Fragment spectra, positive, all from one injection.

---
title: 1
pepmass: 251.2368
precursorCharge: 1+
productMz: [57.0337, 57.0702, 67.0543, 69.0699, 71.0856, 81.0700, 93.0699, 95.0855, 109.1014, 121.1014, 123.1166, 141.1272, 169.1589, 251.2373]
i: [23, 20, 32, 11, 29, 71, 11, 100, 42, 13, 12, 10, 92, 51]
label: ["C3H5O+", "C4H9+", "C5H7+", "C5H9+", "C5H11+", "C6H9+", "C7H9+", "C7H11+", "C8H13+", "C9H13+", "C9H15+", "C9H17O+", "C11H21O+", "C17H31O+ (precursor)"]
Composition C17H31O+; not identified further. Class: Organooxygen compounds. RT 7.6 min.

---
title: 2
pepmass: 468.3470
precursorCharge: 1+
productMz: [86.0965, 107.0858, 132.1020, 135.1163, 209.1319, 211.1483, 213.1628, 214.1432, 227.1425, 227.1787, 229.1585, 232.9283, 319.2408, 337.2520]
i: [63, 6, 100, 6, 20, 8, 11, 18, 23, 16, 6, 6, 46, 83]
label: ["C5H12N+", "C8H11+", "C6H14NO2+", "C10H15+", "C16H17+", "C16H19+", "C16H21+", "C11H20NO3+", "C16H19O+", "C17H23+", "C16H21O+", null, null, "C24H33O+"]
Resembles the [M+H-2H2O]+ spectrum of Ile-DCA (CCC(C)C(NC(=O)CCC(C)C1CCC2C3CCC4CC(O)CCC4(C)C3CC(O)C12C)C(=O)O, m/z 470.3629); the precursor differs by -H2. (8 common, 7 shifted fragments) Ion formula C30H46NO3+. The link is tentative. RT 5.9 min.

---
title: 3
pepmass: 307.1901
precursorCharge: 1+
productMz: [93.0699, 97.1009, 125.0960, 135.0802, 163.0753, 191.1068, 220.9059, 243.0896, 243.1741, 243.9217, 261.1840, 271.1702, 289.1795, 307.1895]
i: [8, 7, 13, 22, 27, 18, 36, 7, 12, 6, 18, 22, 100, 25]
label: ["C7H9+", "C7H13+", "C8H13O+", "C9H11O+", "C10H11O2+", "C12H15O2+", null, null, "C17H23O+", null, "C17H25O2+", null, "C18H25O3+", "C18H27O4+ (precursor)"]
Composition C18H27O4+; not identified further. RT 4.8 min.

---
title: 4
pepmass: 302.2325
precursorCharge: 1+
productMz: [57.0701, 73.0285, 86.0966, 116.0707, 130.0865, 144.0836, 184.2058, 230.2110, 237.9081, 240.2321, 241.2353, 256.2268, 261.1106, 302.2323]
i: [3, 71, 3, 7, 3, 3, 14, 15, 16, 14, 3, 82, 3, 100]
label: [null, "C3H5O2+", null, "C5H10NO2+", "C6H12NO2+", null, "C12H26N+", "C13H28NO2+", null, "C15H30NO+", null, "C15H30NO2+", null, "C16H32NO4+ (precursor)"]
Best ion formula, uncertain: C16H32NO4+. RT 5.1 min.

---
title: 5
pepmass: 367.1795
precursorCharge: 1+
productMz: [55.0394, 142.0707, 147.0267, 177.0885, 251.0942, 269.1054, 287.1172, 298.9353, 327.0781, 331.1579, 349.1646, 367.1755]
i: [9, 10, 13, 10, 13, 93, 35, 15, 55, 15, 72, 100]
Unknown. RT 4.7 min.

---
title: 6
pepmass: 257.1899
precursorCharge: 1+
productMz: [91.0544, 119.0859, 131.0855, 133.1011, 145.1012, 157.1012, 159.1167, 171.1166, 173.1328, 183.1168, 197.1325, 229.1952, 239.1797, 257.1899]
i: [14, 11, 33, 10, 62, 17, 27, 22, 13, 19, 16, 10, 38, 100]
label: ["C7H7+", "C9H11+", "C10H11+", "C10H13+", "C11H13+", "C12H13+", "C12H15+", "C13H15+", "C13H17+", "C14H15+", "C15H17+", "C17H25+", "C18H23+", "C18H25O+ (precursor)"]
Composition C18H25O+; not identified further. RT 4.7 min.

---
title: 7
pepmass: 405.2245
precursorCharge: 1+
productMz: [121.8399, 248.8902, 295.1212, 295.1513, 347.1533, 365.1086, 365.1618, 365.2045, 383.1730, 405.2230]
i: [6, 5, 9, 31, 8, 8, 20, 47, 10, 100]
No confident match or formula. RT 5.1 min.

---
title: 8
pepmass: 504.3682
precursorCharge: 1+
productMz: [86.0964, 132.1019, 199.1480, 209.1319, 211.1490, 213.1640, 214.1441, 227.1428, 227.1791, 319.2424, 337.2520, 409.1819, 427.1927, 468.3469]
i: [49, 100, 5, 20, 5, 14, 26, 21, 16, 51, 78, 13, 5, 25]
label: ["C5H12N+", "C6H14NO2+", "C15H19+", "C16H17+", "C16H19+", "C16H21+", "C11H20NO3+", "C16H19O+", "C17H23+", null, null, null, null, "C30H46NO3+"]
Composition C30H50NO5+; not identified further. Class: Steroids and steroid derivatives. RT 5.9 min.

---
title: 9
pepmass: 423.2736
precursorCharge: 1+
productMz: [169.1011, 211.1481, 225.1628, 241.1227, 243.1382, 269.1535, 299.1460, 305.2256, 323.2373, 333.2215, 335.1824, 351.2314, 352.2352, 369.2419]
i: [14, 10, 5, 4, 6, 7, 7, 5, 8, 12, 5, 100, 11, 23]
label: ["C13H13+", "C16H19+", "C17H21+", null, null, null, null, "C23H29+", "C23H31O+", "C24H29O+", null, "C24H31O2+", null, "C24H33O3+"]
Likely formula C24H38O6 ([M+H]+, ion C24H39O6+). Class: Steroids and steroid derivatives. RT 4.8 min.
Ranked candidates for C24H38O6 [M+H]+: CC(CCC(=O)O)C1CCC2C3C(O)CC4CC(O)CCC4(C)C3C(=O)C(O)C12C 0.15; CC(CCC(=O)O)C1CCC2C3C(=O)C(O)C4CC(O)CCC4(C)C3CC(O)C12C 0.06; none of these 0.79

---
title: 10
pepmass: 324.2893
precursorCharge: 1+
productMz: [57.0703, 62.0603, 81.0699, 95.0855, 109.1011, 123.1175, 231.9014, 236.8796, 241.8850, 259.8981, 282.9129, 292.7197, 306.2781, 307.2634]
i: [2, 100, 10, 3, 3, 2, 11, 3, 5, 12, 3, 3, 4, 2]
label: [null, "C2H8NO+", "C6H9+", null, null, null, null, null, null, null, null, null, null, null]
NAE 18:2, C20H37NO2, [M+H]+; N-acylethanolamine by its class-specific fragments. Double-bond position and branching are not determined. RT 7.8 min.

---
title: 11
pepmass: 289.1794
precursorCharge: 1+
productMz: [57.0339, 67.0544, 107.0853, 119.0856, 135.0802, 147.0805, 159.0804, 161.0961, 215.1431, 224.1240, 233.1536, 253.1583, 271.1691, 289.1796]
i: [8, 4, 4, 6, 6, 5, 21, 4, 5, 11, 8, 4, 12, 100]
label: ["C3H5O+", "C5H7+", "C8H11+", "C9H11+", "C9H11O+", "C10H11O+", "C11H11O+", "C11H13O+", "C15H19O+", null, "C15H21O2+", "C18H21O+", "C18H23O2+", "C18H25O3+ (precursor)"]
Composition C18H25O3+; not identified further. RT 5.8 min.

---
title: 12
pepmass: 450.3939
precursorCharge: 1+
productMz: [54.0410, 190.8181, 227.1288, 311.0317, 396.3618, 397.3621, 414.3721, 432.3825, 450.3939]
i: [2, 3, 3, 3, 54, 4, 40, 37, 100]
label: [null, null, null, null, "C28H46N+", null, "C28H48NO+", "C28H50NO2+", "C28H52NO3+ (precursor)"]
Likely formula C28H51NO3 ([M+H]+, ion C28H52NO3+). Class: Steroids and steroid derivatives. RT 5.1 min.

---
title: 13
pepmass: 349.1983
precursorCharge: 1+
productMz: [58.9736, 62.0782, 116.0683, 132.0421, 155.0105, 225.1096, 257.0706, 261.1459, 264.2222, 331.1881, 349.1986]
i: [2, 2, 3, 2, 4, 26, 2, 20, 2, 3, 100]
label: [null, null, null, null, null, "C10H18NaO4+", null, "C14H22NaO3+", null, "C18H28NaO4+", "C18H30NaO5+ (precursor)"]
Likely formula C18H30O5 ([M+Na]+, ion C18H30NaO5+). RT 5.1 min.
Ranked candidates for C18H30O5 [M+Na]+: CCC(O)C1CC(C=CC=CCCCCCCCC(=O)O)OO1 0.09; none of these 0.91

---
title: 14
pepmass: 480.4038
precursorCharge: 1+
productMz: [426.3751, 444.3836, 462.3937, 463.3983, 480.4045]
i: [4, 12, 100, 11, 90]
label: [null, "C29H50NO2+", "C29H52NO3+", null, "C29H54NO4+ (precursor)"]
Best ion formula, uncertain: C29H54NO4+. RT 4.8 min.

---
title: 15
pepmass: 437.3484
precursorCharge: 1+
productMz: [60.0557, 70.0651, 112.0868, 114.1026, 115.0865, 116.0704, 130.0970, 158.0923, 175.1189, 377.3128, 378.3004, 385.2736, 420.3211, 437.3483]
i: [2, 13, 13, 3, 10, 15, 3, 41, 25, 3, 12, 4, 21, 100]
label: [null, "C4H8N+", "C5H10N3+", "C5H12N3+", "C5H11N2O+", "C5H10NO2+", "C5H12N3O+", "C6H12N3O2+", "C6H15N4O2+", null, "C23H40NO3+", null, "C24H42N3O3+", "C24H45N4O3+ (precursor)"]
Likely formula C24H44N4O3 ([M+H]+, ion C24H45N4O3+). Class: Carboxylic acids and derivatives. RT 6.1 min.

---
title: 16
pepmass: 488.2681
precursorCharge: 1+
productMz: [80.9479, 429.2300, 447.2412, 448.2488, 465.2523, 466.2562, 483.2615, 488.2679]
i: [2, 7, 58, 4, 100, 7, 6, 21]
No confident match or formula. RT 5.8 min.

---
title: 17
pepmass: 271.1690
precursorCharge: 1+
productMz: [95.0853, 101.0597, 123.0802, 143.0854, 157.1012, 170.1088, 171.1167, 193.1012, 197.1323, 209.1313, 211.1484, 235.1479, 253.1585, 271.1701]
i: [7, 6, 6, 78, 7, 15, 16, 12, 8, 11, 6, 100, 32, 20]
label: ["C7H11+", "C5H9O2+", "C8H11O+", "C11H11+", "C12H13+", "C13H14+•", "C13H15+", "C15H13+", "C15H17+", null, "C16H19+", "C18H19+", "C18H21O+", "C18H23O2+ (precursor)"]
Composition C18H23O2+; not identified further. RT 5.2 min.

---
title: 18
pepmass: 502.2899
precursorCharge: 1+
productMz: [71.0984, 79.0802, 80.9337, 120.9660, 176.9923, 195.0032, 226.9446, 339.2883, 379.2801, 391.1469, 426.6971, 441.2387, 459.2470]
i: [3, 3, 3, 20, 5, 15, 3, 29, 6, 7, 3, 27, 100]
label: [null, null, null, null, "C3H7NaO5P+", "C3H9NaO6P+", null, "C21H39O3+", null, null, null, "C21H39NaO6P+", "C21H41NaO7P+"]
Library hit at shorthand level: LPE 18:1 | C23H46NO7P | [M+Na]+. Double-bond position and branching are not determined. (lysophosphatidylethanolamine). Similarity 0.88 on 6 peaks. RT 7.1 min.

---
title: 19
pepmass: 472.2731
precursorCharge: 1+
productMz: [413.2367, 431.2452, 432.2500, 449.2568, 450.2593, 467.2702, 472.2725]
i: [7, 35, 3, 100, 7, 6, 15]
No annotation. RT 6.5 min.

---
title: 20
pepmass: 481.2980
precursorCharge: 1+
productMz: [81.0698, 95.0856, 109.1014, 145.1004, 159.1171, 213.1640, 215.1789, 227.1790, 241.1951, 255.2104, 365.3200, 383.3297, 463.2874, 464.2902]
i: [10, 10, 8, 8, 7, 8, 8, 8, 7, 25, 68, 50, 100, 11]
label: ["C6H9+", "C7H11+", "C8H13+", "C11H13+", "C12H15+", "C16H21+", "C16H23+", "C17H23+", "C18H25+", "C19H27+", null, "C27H43O+", "C27H43O4S+", null]
Likely formula C27H48O7S ([M+H-2H2O]+, ion C27H45O5S+). Class: Steroids and steroid derivatives. RT 6.3 min.
Ranked candidates for C27H48O7S [M+H-2H2O]+: CC(CCCC(C)C1CCC2C3C(O)CC4CC(O)CCC4(C)C3CC(O)C12C)COS(=O)(=O)O (in silico) 0.10; none of these 0.90

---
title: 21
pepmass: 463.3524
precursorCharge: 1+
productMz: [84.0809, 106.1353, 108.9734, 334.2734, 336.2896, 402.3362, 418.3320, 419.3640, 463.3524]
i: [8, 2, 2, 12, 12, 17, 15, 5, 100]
label: ["C5H10N+", null, null, "C21H36NO2+", "C21H38NO2+", "C26H44NO2+", "C26H44NO3+", "C26H47N2O2+", "C27H47N2O4+ (precursor)"]
Best ion formula, uncertain: C27H47N2O4+. RT 6.0 min.

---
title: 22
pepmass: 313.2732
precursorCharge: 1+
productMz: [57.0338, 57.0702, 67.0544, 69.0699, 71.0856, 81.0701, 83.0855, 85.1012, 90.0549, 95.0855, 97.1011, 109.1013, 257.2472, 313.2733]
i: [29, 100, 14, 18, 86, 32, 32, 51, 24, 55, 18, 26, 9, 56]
label: ["C3H5O+", "C4H9+", "C5H7+", "C5H9+", "C5H11+", "C6H9+", "C6H11+", "C6H13+", null, "C7H11+", "C7H13+", "C8H13+", "C16H33O2+", "C19H37O3+ (precursor)"]
Composition C19H37O3+; not identified further. Possibly formed in the source. RT 6.8 min.

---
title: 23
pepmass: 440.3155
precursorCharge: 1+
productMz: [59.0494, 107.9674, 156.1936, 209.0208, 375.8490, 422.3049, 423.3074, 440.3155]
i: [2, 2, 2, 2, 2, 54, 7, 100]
label: [null, null, null, null, null, "C28H40NO2+", null, "C28H42NO3+ (precursor)"]
Composition C28H42NO3+; not identified further. RT 5.2 min.

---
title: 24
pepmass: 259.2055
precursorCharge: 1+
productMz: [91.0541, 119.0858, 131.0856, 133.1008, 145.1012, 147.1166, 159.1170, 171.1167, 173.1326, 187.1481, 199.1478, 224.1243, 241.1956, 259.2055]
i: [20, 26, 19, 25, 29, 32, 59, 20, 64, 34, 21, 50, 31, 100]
label: ["C7H7+", "C9H11+", "C10H11+", "C10H13+", "C11H13+", "C11H15+", "C12H15+", "C13H15+", "C13H17+", "C14H19+", "C15H19+", null, "C18H25+", "C18H27O+ (precursor)"]
Composition C18H27O+; not identified further. RT 5.9 min.

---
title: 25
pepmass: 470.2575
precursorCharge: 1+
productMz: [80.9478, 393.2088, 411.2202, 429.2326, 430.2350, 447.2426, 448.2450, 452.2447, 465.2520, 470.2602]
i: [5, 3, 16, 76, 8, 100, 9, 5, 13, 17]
No annotation. RT 6.4 min.

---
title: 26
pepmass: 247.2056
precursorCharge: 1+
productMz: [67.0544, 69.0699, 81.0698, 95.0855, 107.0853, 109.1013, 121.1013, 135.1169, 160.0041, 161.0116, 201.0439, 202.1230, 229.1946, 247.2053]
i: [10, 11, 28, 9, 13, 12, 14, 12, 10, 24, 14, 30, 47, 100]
label: ["C5H7+", "C5H9+", "C6H9+", "C7H11+", "C8H11+", "C8H13+", "C9H13+", "C10H15+", null, null, null, null, "C17H25+", "C17H27O+ (precursor)"]
Composition C17H27O+; not identified further. RT 4.7 min.

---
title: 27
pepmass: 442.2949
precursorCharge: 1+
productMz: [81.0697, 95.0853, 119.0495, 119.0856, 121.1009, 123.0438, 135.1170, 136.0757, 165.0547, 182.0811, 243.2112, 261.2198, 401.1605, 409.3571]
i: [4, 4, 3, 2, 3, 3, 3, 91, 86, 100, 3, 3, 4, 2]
label: ["C6H9+", "C7H11+", "C8H7O+", "C9H11+", "C9H13+", "C7H7O2+", "C10H15+", "C8H10NO+", "C9H9O3+", "C9H12NO3+", "C18H27+", null, null, null]
Level 3: C27H39NO4 | [M+H]+ | FA 18:3 amide of tyrosine or isomer. Class: N-acyl amide. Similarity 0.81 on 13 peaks. RT 7.3 min.

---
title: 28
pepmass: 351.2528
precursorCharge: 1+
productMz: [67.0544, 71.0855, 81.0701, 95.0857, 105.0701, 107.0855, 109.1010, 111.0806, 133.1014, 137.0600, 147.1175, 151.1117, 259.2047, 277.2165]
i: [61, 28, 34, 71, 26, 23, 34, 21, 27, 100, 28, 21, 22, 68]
label: ["C5H7+", "C5H11+", "C6H9+", "C7H11+", "C8H9+", "C8H11+", "C8H13+", "C7H11O+", "C10H13+", "C8H9O2+", "C11H15+", "C10H15O+", "C18H27O+", "C18H29O2+"]
Composition C21H35O4+; not identified further. RT 4.6 min.

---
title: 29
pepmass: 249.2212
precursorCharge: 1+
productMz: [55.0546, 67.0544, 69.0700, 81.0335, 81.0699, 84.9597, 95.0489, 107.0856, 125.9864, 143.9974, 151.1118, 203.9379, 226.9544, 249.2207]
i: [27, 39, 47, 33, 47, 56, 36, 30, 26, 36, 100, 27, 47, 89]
label: ["C4H7+", "C5H7+", "C5H9+", "C5H5O+", "C6H9+", null, "C6H7O+", "C8H11+", null, null, "C10H15O+", null, null, "C17H29O+ (precursor)"]
Composition C17H29O+; not identified further. RT 7.3 min.

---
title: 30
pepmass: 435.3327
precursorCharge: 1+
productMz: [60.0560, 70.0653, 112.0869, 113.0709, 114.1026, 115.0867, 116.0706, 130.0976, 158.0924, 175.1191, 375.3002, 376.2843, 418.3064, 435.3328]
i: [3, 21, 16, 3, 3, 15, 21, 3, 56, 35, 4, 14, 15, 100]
label: [null, "C4H8N+", "C5H10N3+", "C5H9N2O+", "C5H12N3+", "C5H11N2O+", "C5H10NO2+", "C5H12N3O+", "C6H12N3O2+", "C6H15N4O2+", "C23H39N2O2+", "C23H38NO3+", "C24H40N3O3+", "C24H43N4O3+ (precursor)"]
Likely formula C24H42N4O3 ([M+H]+, ion C24H43N4O3+). RT 5.8 min.

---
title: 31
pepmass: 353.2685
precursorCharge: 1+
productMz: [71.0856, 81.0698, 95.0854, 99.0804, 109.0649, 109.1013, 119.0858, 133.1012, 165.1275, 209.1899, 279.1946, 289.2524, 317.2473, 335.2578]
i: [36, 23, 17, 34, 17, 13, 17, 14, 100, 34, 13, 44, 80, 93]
label: ["C5H11+", "C6H9+", "C7H11+", "C6H11O+", "C7H9O+", "C8H13+", "C9H11+", "C10H13+", "C11H17O+", "C14H25O+", "C17H27O3+", "C20H33O+", "C21H33O2+", "C21H35O3+"]
Likely formula C21H36O4 ([M+H]+, ion C21H37O4+). RT 7.4 min.

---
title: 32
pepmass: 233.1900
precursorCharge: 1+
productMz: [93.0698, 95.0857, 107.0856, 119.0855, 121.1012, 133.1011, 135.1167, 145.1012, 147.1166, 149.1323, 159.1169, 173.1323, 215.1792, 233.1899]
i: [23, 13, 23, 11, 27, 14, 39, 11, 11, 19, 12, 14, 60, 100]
label: ["C7H9+", "C7H11+", "C8H11+", "C9H11+", "C9H13+", "C10H13+", "C10H15+", "C11H13+", "C11H15+", "C11H17+", "C12H15+", "C13H17+", "C16H23+", "C16H25O+ (precursor)"]
Composition C16H25O+; not identified further. RT 6.2 min.

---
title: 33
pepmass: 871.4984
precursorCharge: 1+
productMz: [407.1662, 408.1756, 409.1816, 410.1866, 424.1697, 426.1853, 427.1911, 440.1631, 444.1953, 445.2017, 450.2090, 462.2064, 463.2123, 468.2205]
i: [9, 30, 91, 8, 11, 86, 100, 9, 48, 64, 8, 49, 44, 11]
Unassigned. RT 5.7 min.

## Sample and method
Study organism: Mammalia
Instrument: Q Exactive
Extract: 50% methanol
Method: LC-MS/MS, Q Exactive, DDA
Material: in vitro digested food
Project: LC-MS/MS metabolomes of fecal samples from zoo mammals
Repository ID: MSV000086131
